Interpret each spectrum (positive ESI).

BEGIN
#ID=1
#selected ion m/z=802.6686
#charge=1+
184.0727, 1000 (C5H15NO4P+)
802.6625, 73 (C46H93NO7P+ precursor)
END
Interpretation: ether phosphatidylcholine; PC O-38:1; C46H92NO7P; [M+H]+. Sum composition; the individual chains are not resolved.

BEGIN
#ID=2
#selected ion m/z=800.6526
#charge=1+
69.0548, 68
184.0725, 1000 (C5H15NO4P+)
238.9171, 78
275.7178, 78
599.8038, 111
625.9022, 112
699.0433, 85
END
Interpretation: ether phosphatidylcholine; PC O-38:2; C46H90NO7P; [M+H]+.

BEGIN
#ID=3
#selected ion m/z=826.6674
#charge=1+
98.0868, 52
143.0237, 55
169.0105, 59
184.0729, 1000 (C5H15NO4P+)
216.0480, 62
536.9287, 72
578.4296, 79
643.0029, 70
694.5349, 66
826.6647, 102 (C48H93NO7P+ precursor)
END
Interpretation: Lipid: PC O-40:3 (C48H92NO7P, [M+H]+). Only the total of carbons and double bonds is known.

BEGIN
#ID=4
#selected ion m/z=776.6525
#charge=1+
184.0726, 1000 (C5H15NO4P+)
333.8214, 40
776.6462, 65 (C44H91NO7P+ precursor)
END
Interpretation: [M+H]+ of PC O-36:0, C44H90NO7P (rule-based lipid annotation).

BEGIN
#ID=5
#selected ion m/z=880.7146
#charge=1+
184.0728, 1000 (C5H15NO4P+)
880.7029, 95 (C52H99NO7P+ precursor)
END
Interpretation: ether phosphatidylcholine; PC O-44:4; C52H98NO7P; [M+H]+. Only the total of carbons and double bonds is known.

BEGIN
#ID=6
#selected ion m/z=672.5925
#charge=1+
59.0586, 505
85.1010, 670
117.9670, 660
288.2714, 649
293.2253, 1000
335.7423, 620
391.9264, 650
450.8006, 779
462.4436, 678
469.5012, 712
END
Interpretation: Unassigned.

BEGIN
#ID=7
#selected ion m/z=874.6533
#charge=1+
121.8487, 74
228.7429, 83
297.3509, 78 (C21H45+)
334.6718, 70
376.3992, 83
516.2411, 83
689.6422, 1000 (C45H85O4+)
END
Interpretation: phosphatidylserine; PS 42:1; C48H92NO10P; [M+H]+. Only the total of carbons and double bonds is known.

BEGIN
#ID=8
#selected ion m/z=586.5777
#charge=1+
57.0337, 184 (C3H5O+)
57.0702, 135 (C4H9+)
71.0855, 343 (C5H11+)
202.8154, 188
313.2726, 1000 (C19H37O3+)
327.2877, 869
551.5358, 553 (C36H71O3+)
END
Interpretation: C36H76NO4+; most likely C36H72O4 as [M+NH4]+. No structure assigned. Class: Glycerolipids. Confidence 0.98.

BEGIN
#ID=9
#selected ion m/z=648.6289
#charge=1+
252.2672, 79 (C17H34N+)
264.2675, 1000 (C18H34N+)
282.2780, 106 (C18H36NO+)
600.5967, 40
612.6086, 63 (C42H78NO+)
630.6153, 228 (C42H80NO2+)
END
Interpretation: ceramide; Cer 18:1;O2/24:1; C42H81NO3; [M+H]+. Double-bond positions are not determined.

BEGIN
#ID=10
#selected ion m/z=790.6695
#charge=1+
137.8894, 47
171.1584, 49
184.0727, 1000 (C5H15NO4P+)
701.2143, 60
719.4864, 59
END
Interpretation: Lipid: PC O-37:0 (C45H92NO7P, [M+H]+). Sum composition; the individual chains are not resolved.

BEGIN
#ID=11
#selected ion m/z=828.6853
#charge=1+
72.9808, 49
131.0921, 58
184.0730, 1000 (C5H15NO4P+)
203.7889, 57
212.1524, 56
233.9813, 66
240.9239, 176
271.1524, 66
338.9006, 147
478.5753, 61
538.0687, 75
608.4828, 61
652.7012, 85
687.6298, 373 (C45H83O4+)
END
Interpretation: ether phosphatidylcholine; PC O-40:2; C48H94NO7P; [M+H]+. Only the total of carbons and double bonds is known.

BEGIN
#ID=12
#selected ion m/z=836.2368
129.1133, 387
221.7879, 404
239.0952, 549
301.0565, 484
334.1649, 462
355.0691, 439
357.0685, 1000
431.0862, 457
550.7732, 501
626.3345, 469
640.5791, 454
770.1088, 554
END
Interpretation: Not annotated.

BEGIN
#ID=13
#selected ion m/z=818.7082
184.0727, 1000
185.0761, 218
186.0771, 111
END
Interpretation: No confident match or formula.

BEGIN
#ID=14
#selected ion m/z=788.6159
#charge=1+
85.0797, 61
98.9613, 61
117.8778, 61
184.0726, 1000 (C5H15NO4P+)
294.8173, 74
391.2128, 69
658.0923, 86
END
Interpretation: phosphatidylcholine; PC 36:1; C44H86NO8P; [M+H]+. Sum composition; the individual chains are not resolved.

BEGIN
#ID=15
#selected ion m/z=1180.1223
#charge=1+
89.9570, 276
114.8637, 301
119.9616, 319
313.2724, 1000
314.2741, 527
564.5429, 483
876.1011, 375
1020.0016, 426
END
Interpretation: No annotation.

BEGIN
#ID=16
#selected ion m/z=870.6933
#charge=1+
95.9678, 42
184.0727, 1000 (C5H15NO4P+)
219.9820, 46
225.9392, 46
228.7765, 54
235.8844, 44
436.9784, 53
733.3073, 49
823.9747, 59
END
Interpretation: phosphatidylcholine; PC 42:2; C50H96NO8P; [M+H]+.

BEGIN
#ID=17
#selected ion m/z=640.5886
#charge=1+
66.9786, 116
198.8478, 134
203.1868, 153
313.2728, 298 (C19H37O3+)
339.2883, 773 (C21H39O3+)
341.3026, 779 (C21H41O3+)
367.3185, 227 (C23H43O3+)
418.9458, 155
458.4416, 185
605.5475, 1000 (C39H73O4+)
END
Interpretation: diacylglycerol; DG 36:1; C39H74O5; [M+NH4]+.

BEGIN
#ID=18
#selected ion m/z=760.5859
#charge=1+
98.0067, 64
151.0140, 74 (C4H8O4P+)
184.0729, 1000 (C5H15NO4P+)
313.0509, 73
376.7195, 94
442.3923, 103
473.3536, 79
END
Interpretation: Level 3: PC 34:1 | C42H82NO8P | [M+H]+. Only the total of carbons and double bonds is known.

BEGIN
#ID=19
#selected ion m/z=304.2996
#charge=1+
58.8879, 51
69.0696, 57 (C5H9+)
90.9707, 65
91.0541, 80 (C7H7+)
111.1165, 467 (C8H15+)
164.9294, 98
199.1681, 135
304.2987, 1000 (C21H38N+ precursor)
END
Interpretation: Ion formula C21H38N+; adduct and structure open. Confidence 0.97.

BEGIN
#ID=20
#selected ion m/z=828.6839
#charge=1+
184.0727, 1000 (C5H15NO4P+)
828.6833, 61 (C48H95NO7P+ precursor)
END
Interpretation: C48H95NO7P+; most likely C48H94NO7P as [M+H]+. No structure assigned. Class: Glycerophospholipids. Confidence 1.00.

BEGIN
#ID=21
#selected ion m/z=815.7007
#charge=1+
184.0727, 1000 (C5H15NO4P+)
END
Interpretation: Fragments are those of a sphingomyelin. Mass fits SM 42:1;O2, C47H95N2O6P, as [M+H]+.

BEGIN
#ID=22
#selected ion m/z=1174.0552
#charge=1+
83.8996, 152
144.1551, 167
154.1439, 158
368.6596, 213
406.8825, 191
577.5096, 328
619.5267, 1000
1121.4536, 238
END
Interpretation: Not annotated.

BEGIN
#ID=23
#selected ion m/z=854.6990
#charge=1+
184.0727, 1000 (C5H15NO4P+)
316.1854, 41
679.3373, 43
END
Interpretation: [M+H]+ of PC O-42:3, C50H96NO7P (rule-based lipid annotation). Sum composition; the individual chains are not resolved.

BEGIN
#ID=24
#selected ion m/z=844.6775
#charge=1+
184.0726, 1000 (C5H15NO4P+)
844.6680, 71 (C48H95NO8P+ precursor)
END
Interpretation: PC 40:1, C48H94NO8P, [M+H]+; phosphatidylcholine by its class-specific fragments.

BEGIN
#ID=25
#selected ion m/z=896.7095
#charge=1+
101.8492, 100
113.8453, 94
184.0728, 1000 (C5H15NO4P+)
188.9348, 112
207.9975, 167
230.8698, 110
334.2254, 128
493.7858, 138
553.3735, 111
634.9092, 116
END
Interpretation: Level 3: PC 44:3 | C52H98NO8P | [M+H]+. Only the total of carbons and double bonds is known.

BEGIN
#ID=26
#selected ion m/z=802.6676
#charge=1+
66.0208, 81
113.9719, 83
184.0728, 1000 (C5H15NO4P+)
192.1809, 88
362.0823, 82
578.9666, 102
661.6037, 255
696.9037, 89
719.0024, 91
END
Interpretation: ether phosphatidylcholine; PC O-38:1; C46H92NO7P; [M+H]+.

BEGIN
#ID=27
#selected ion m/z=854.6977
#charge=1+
68.9749, 43
91.0973, 42
184.0727, 1000 (C5H15NO4P+)
462.2782, 58
526.4329, 49
713.6417, 73 (C47H85O4+)
END
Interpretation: Lipid: PC O-42:3 (C50H96NO7P, [M+H]+).

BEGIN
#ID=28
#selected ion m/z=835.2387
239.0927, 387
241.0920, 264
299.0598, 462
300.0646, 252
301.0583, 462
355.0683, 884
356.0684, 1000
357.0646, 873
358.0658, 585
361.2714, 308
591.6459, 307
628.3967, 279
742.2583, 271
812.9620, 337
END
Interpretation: No annotation.

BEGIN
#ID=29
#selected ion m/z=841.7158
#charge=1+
184.0728, 1000 (C5H15NO4P+)
252.1449, 50
360.3249, 50 (C24H42NO+)
463.7178, 47
END
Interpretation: Level 3: SM 44:2;O2 | C49H97N2O6P | [M+H]+. Only the total of carbons and double bonds is known.

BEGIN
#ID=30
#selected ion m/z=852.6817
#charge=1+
118.8982, 88
120.8981, 98
131.8469, 93
184.0729, 1000 (C5H15NO4P+)
794.3968, 112
END
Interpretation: [M+H]+ of PC O-42:4, C50H94NO7P (rule-based lipid annotation).

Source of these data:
Species: Homo sapiens
Instrument: Thermo Q Exactive Orbitrap
Sample metadata: material: prostate cancer cells; genotype: empty vector control; extract: butanol-methanol 1:1; strain: CWR22res; chromatography: Reversed phase; Acquity CSH C18 (100 x 2.1mm, 1.7um); condition: CWR22res_EV
Data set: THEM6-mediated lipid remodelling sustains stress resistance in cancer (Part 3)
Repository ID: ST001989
